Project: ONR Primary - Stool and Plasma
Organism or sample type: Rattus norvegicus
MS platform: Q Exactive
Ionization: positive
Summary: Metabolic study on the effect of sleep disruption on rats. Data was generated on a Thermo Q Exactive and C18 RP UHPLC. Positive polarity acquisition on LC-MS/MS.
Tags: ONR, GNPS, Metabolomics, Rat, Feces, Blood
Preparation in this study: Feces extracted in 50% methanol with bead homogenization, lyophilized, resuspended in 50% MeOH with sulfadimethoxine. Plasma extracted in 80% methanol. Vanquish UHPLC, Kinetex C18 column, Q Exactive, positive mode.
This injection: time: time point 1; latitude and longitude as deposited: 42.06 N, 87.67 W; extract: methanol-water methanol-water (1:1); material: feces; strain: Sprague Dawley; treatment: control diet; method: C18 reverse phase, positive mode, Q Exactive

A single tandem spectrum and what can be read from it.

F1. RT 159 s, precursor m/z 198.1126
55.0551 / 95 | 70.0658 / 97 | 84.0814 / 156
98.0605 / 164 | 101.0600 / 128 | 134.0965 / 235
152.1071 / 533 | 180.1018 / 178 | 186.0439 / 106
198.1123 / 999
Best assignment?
Likely formula C10H15NO3 ([M+H]+, ion C10H16NO3+).
Assigned peaks: 55.0551: C4H7+; 70.0658: C4H8N+; 84.0814: C5H10N+; 98.0605: C5H8NO+; 101.0600: C5H9O2+ (C5H7NO lost); 134.0965: C9H12N+ (CH2O2 + H2O lost); 152.1071: C9H14NO+ (CH2O2 lost); 180.1018: C10H14NO2+ (H2O lost); 198.1123: precursor
